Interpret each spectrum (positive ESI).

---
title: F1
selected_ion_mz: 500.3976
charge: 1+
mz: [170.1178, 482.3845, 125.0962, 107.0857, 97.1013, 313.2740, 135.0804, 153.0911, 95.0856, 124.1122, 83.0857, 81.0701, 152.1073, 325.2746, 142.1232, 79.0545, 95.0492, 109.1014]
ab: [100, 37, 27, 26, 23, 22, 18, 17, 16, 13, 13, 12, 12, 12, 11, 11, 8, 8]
label: ["C9H16NO2+", "C28H52NO5+ (loss of H2O)", null, "C8H11+", "C7H13+", "C19H37O3+ (loss of C9H17NO3)", null, "C9H13O2+", "C7H11+", "C8H14N+", "C6H11+", "C6H9+", "C9H14NO+", "C20H37O3+ (loss of C8H17NO3)", "C8H16NO+", "C6H7+", "C6H7O+", "C8H13+"]
ID: Likely formula C28H53NO6 ([M+H]+, ion C28H54NO6+). Likely class: Glycerolipids. Retention 7.5 min.

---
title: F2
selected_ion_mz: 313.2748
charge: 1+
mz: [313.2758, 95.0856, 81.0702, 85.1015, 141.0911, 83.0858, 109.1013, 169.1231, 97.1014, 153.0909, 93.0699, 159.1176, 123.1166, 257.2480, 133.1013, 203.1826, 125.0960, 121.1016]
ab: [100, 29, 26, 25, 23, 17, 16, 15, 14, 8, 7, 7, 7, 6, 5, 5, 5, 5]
label: ["precursor", "C7H11+", "C6H9+", "C6H13+", "C8H13O2+ (loss of C11H24O)", "C6H11+", "C8H13+", "C10H17O2+ (loss of C9H20O)", "C7H13+", "C9H13O2+ (loss of C10H24O)", "C7H9+", "C12H15+ (loss of C7H22O3)", "C9H15+ (loss of C10H22O3)", "C16H33O2+ (loss of C3H4O)", null, null, null, null]
ID: The ion is C19H37O3+. Retention 7.2 min.

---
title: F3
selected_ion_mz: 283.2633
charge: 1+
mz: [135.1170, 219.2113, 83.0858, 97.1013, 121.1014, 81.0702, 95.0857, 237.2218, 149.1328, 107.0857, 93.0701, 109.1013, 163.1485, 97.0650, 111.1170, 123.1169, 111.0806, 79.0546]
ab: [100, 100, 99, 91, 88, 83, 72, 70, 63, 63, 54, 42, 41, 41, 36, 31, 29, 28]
label: ["C10H15+ (loss of C8H20O2)", "C16H27+ (loss of C2H8O2)", "C6H11+", "C7H13+ (loss of C11H22O2)", null, "C6H9+", "C7H11+ (loss of C11H24O2)", "C16H29O+ (loss of C2H6O)", "C11H17+ (loss of C7H18O2)", "C8H11+ (loss of C10H24O2)", "C7H9+ (loss of C11H26O2)", "C8H13+ (loss of C10H22O2)", null, "C6H9O+ (loss of C12H26O)", "C8H15+ (loss of C10H20O2)", "C9H15+ (loss of C9H20O2)", "C7H11O+ (loss of C11H24O)", "C6H7+"]
ID: The ion is C18H35O2+. Retention 7.3 min.

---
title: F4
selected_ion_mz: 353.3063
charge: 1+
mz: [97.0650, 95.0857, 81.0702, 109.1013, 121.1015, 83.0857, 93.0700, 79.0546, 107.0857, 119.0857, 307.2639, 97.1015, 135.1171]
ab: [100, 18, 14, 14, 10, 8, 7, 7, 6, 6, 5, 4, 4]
label: ["C6H9O+", "C7H11+", "C6H9+", "C8H13+", null, "C6H11+", "C7H9+", "C6H7+", "C8H11+", "C9H11+", "C20H35O2+ (loss of C2H6O)", "C7H13+", "C10H15+"]
ID: Best ion formula, uncertain: C22H41O3+. Retention 7.1 min.

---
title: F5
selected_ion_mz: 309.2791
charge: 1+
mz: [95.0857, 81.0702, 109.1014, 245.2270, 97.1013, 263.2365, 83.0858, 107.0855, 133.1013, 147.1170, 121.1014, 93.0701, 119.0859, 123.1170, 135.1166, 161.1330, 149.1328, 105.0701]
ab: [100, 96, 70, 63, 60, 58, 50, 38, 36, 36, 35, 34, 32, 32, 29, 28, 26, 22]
label: ["C7H11+", "C6H9+", "C8H13+", "C18H29+ (loss of C2H8O2)", "C7H13+", "C18H31O+ (loss of C2H6O)", "C6H11+", "C8H11+", null, "C11H15+ (loss of C9H22O2)", null, "C7H9+", "C9H11+ (loss of C11H26O2)", "C9H15+ (loss of C11H22O2)", "C10H15+ (loss of C10H22O2)", "C12H17+ (loss of C8H20O2)", "C11H17+ (loss of C9H20O2)", "C8H9+"]
ID: The ion is C20H37O2+. Likely class: Fatty Acyls. Retention 7.4 min.

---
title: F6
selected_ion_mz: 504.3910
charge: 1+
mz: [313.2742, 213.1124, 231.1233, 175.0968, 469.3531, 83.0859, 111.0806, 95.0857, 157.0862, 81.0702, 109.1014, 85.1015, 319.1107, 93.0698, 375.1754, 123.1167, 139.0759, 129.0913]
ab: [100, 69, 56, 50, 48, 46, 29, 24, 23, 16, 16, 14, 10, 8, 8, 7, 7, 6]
label: ["C19H37O3+ (loss of C8H17NO4)", "C11H17O4+", "C11H19O5+", "C8H15O4+", "C27H49O6+ (loss of H2O + NH3)", "C6H11+", "C7H11O+", "C7H11+", "C8H13O3+", "C6H9+", "C8H13+", "C6H13+", null, "C7H9+", null, "C9H15+", "C8H11O2+", "C7H13O2+"]
ID: Likely formula C27H50O7 ([M+NH4]+, ion C27H54NO7+). Likely class: Glycerolipids. Retention 7.5 min.

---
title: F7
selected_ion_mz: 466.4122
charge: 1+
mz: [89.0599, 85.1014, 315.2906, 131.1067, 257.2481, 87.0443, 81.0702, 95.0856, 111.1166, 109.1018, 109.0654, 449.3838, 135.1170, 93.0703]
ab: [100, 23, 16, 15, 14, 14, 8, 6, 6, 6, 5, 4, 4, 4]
label: [null, "C6H13+", null, "C7H15O2+", null, "C4H7O2+", "C6H9+", "C7H11+", "C8H15+", "C8H13+", "C7H9O+", "C25H53O6+ (loss of NH3)", "C10H15+", "C7H9+"]
ID: Likely formula C25H52O6 ([M+NH4]+, ion C25H56NO6+). Likely class: Organooxygen compounds. Retention 7.5 min.
Candidates for C25H52O6 [M+NH4]+, with the chance of each: CCCCCCCCCCCCOCCOCCOCC(C)OCC(C)OCC(C)O (in silico): 0.11; CCCCCCCCCCCCOCC(C)OCC(C)OCC(C)OCCOCCO: 0.06; something else: 0.83

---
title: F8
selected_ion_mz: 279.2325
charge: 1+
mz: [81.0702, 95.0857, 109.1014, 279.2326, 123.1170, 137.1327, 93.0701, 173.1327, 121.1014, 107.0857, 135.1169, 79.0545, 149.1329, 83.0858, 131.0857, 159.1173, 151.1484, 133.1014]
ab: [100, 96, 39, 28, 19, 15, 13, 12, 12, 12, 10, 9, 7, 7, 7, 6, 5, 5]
label: ["C6H9+ (loss of C12H22O2)", "C7H11+ (loss of C11H20O2)", "C8H13+ (loss of C10H18O2)", "precursor", "C9H15+ (loss of C9H16O2)", "C10H17+ (loss of C8H14O2)", "C7H9+ (loss of C11H22O2)", null, null, "C8H11+ (loss of C10H20O2)", "C10H15+ (loss of C8H16O2)", "C6H7+", "C11H17+ (loss of C7H14O2)", "C6H11+ (loss of C12H20O2)", "C10H11+ (loss of C8H20O2)", null, "C11H19+ (loss of C7H12O2)", null]
ID: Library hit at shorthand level: FA 18:3 | C18H30O2 | [M+H]+. Compound class: fatty acid. Retention 7.1 min.

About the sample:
Species named by the depositors: Homo sapiens
MS platform: Q Exactive
Study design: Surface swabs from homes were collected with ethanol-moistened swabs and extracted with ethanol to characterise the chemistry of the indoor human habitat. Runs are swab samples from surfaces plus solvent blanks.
Setting: house
Material: surface swab
Extract: ethanol
Project: Homechem LCMS data
Tags: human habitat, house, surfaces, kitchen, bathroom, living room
